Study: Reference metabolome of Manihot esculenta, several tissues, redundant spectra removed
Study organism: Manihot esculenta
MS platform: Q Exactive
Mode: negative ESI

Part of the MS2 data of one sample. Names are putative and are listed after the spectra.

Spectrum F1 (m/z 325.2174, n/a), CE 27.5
59.0137 1 / 133.0658 3 / 134.0467 4 / 149.0972 97 (C10H13O-) / 163.1129 100 (C11H15O-) / 183.0120 9 / 325.2177 83 (C22H29O2- (precursor))
Spectrum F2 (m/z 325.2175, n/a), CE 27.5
134.0473 1 / 149.0972 91 (C10H13O-) / 150.1009 1 / 163.1129 100 (C11H15O-) / 164.1163 2 / 183.0124 4 / 325.2177 74 (C22H29O2- (precursor))
Spectrum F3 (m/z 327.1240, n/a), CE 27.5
58.9961 2 / 59.0137 11 (C2H3O2-) / 63.9702 2 / 75.0089 3 / 102.9857 3 / 109.0298 2 / 121.0294 25 (C7H5O2-) / 134.0471 12 / 135.0507 2 / 147.0453 6 (C9H7O2-) / 163.0397 2 / 175.0401 20 (C10H7O3-) / 222.0536 10 (C11H10O5-•) / 223.0765 9 (C15H11O2-) / 232.8393 2 / 233.0603 7 (C16H9O2- loss of C3H10O3) / 239.0715 8 (C15H11O3- loss of C4H8O2) / 241.0863 2 / 249.0570 4 / 250.0641 2 / 251.0705 18 (C16H11O3- loss of C3H8O2) / 255.0556 2 / 260.7955 2 / 261.0555 4 / 267.0662 12 (C16H11O4- loss of C3H8O) / 268.0741 3 / 269.0819 20 (C16H13O4- loss of C3H6O) / 279.0666 18 (C17H11O4- loss of C2H8O) / 283.0979 8 (C17H15O4- loss of C2H4O) / 294.0894 8 / 296.0687 2 / 297.0769 100 (C17H13O5- loss of C2H6) / 309.1128 22 (C19H17O4- loss of H2O) / 311.0939 3 / 312.1010 48 (C18H16O5-•) / 327.1239 80 (C19H19O5- (precursor))
Spectrum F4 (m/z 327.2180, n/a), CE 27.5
57.0345 2 / 68.0479 1 / 69.0345 3 / 71.0138 1 / 80.0266 1 / 82.9860 1 / 83.0501 1 / 85.0295 8 (C4H5O2-) / 95.0502 1 / 97.0658 4 (C6H9O-) / 125.0969 1 (C8H13O-) / 127.1132 1 (C8H15O-) / 137.0974 1 (C9H13O-) / 143.1320 1 / 165.1288 1 (C11H17O-) / 167.1441 1 (C11H19O-) / 171.1027 22 (C9H15O3-) / 177.1289 1 (C12H17O-) / 183.1395 5 (C11H19O2-) / 185.1185 1 (C10H17O3-) / 193.1241 1 / 209.1190 1 / 211.1138 1 / 211.1340 26 (C12H19O3-) / 221.1182 4 / 229.1445 16 (C12H21O4- loss of C6H10O) / 239.1290 1 (C13H19O4- loss of C5H12O) / 291.1976 3 / 309.2081 1 / 327.2180 100 (C18H31O5- (precursor))
Spectrum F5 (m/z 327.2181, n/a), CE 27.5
57.0345 2 (C3H5O-) / 58.0056 1 / 59.0137 2 (C2H3O2-) / 69.0344 1 / 71.0137 1 / 73.0293 3 (C3H5O2-) / 97.0657 1 / 98.0371 2 / 99.0814 4 (C6H11O-) / 113.0974 1 / 115.0764 1 / 123.0812 1 / 125.0972 2 / 127.0765 6 (C7H11O2-) / 129.0921 46 (C7H13O2-) / 134.0477 1 / 141.0922 15 (C8H13O2-) / 141.1286 3 (C9H17O-) / 153.1284 1 / 155.1080 1 / 165.1292 1 / 171.1023 3 (C9H15O3-) / 185.1183 55 (C10H17O3-) / 186.1220 1 / 197.1185 50 (C11H17O3-) / 198.1219 1 / 209.1183 8 (C12H17O3-) / 291.1972 9 / 292.1999 1 / 309.2075 14 (C18H29O4- loss of H2O) / 327.2181 100 (C18H31O5- (precursor))
Spectrum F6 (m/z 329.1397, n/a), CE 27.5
59.0137 8 (C2H3O2-) / 61.9883 8 / 65.0838 1 / 121.0295 43 (C7H5O2-) / 135.0453 7 (C8H7O2-) / 147.0453 16 (C9H7O2-) / 159.0450 7 (C10H7O2-) / 184.0546 1 / 192.0784 2 / 196.0530 2 / 209.0801 1 / 212.0484 6 / 213.0929 1 / 223.0762 2 / 224.0695 2 / 226.0646 2 / 229.0878 1 / 239.0716 1 / 240.0433 7 / 241.0874 3 / 243.1021 6 (C15H15O3- loss of C4H6O2) / 251.0713 3 / 253.0871 3 / 254.0589 10 (C15H10O4-•) / 255.1022 2 / 269.0823 93 (C16H13O4- loss of C3H8O) / 270.0858 2 / 271.0988 12 / 281.0821 16 (C17H13O4- loss of C2H8O) / 283.0975 6 (C17H15O4- loss of C2H6O) / 298.0831 2 / 299.0924 73 (C17H15O5- loss of C2H6) / 299.1264 2 / 313.1063 2 / 314.1164 74 (C18H18O5-•) / 329.1396 100 (C19H21O5- (precursor))
Spectrum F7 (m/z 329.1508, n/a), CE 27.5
72.0091 18 (C2H2NO2-) / 82.9541 5 / 91.0551 2 / 96.9598 1 / 108.0219 3 / 147.0452 52 (C9H7O2-) / 152.0116 2 / 164.0717 100 (C9H10NO2-) / 167.0348 3
Spectrum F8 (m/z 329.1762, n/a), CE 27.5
59.0140 7 (C2H3O2-) / 61.9883 1 / 71.0137 3 (C3H3O2-) / 73.0293 4 (C3H5O2-) / 82.9543 1 / 85.0293 5 (C4H5O2-) / 99.0449 1 (C5H7O2-) / 113.0608 1 (C6H9O2-) / 121.0295 8 (C7H5O2-) / 165.0194 5 (C8H5O4-) / 181.0657 2 (C13H9O-) / 186.9563 1 / 197.0976 5 (C14H13O-) / 197.1346 1 / 211.1123 1 (C15H15O-) / 213.1287 4 (C15H17O-) / 215.1075 4 (C14H15O2-) / 223.1124 3 (C16H15O-) / 224.0855 1 / 228.1145 1 / 230.0956 2 / 237.1291 8 / 239.1439 15 (C17H19O- loss of C3H6O3) / 241.1232 4 (C16H17O2- loss of C4H8O2) / 242.1311 1 / 253.1236 1 (C17H17O2- loss of C3H8O2) / 255.1393 13 (C17H19O2- loss of C3H6O2) / 257.1548 15 (C17H21O2- loss of C3H4O2) / 271.1330 1 (C17H19O3- loss of C3H6O) / 285.1495 1 (C18H21O3- loss of C2H4O) / 295.1335 2 (C19H19O3- loss of CH6O) / 296.1428 1 / 297.1484 1 (C19H21O3- loss of CH4O) / 311.1653 9 (C20H23O3- loss of H2O) / 314.1522 7 (C19H22O4-•) / 329.1762 100 (C20H25O4- (precursor))

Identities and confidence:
F1 (325.2174): Likely formula C22H30O2 ([M-H]-, ion C22H29O2-). Estimated probability 1.00.
Candidates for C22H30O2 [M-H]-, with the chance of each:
Cc1cc(Cc2cc(C)cc(C(C)(C)C)c2O)c(O)c(C(C)C)c1 0.19
Cc1cc(Cc2cccc(C(C)(C)C)c2O)c(O)c(C(C)(C)C)c1 0.05
Cc1cc(Cc2cc(C(C)(C)C)ccc2O)c(O)c(C(C)(C)C)c1 0.04
Cc1cc(O)c(C(C)C)cc1Cc1cc(C(C)(C)C)c(O)cc1C 0.03
Cc1cc(C(C)(C)C)cc(Cc2cc(C(C)(C)C)ccc2O)c1O (in silico) 0.03
something else 0.66
F2 (325.2175): Likely formula C22H30O2 ([M-H]-, ion C22H29O2-).
Candidates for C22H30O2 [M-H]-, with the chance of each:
Cc1cc(Cc2cc(C)cc(C(C)(C)C)c2O)c(O)c(C(C)C)c1 0.19
Cc1cc(Cc2cccc(C(C)(C)C)c2O)c(O)c(C(C)(C)C)c1 0.05
Cc1cc(Cc2cc(C(C)(C)C)ccc2O)c(O)c(C(C)(C)C)c1 0.04
Cc1cc(O)c(C(C)C)cc1Cc1cc(C(C)(C)C)c(O)cc1C 0.03
Cc1cc(C(C)(C)C)cc(Cc2cc(C(C)(C)C)ccc2O)c1O (in silico) 0.03
something else 0.66
F3 (327.1240): Likely formula C19H20O5 ([M-H]-, ion C19H19O5-). Estimated probability 0.98.
F4 (327.2180): FA 18:2;O3, C18H32O5, [M-H]- (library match). (fatty acid)
F5 (327.2181): The ion is C18H31O5-.
F6 (329.1397): Likely formula C19H22O5 ([M-H]-, ion C19H21O5-). Estimated probability 0.99.
Candidates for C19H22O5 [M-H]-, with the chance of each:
Fragransol B, COc1cc(C2Oc3c(OC)cc(CCO)cc3C2C)ccc1O 0.16
something else 0.84
F7 (329.1508): The ion is C18H21N2O4-. Likely class: Carboxylic acids and derivatives.
F8 (329.1762): The ion is C20H25O4-.
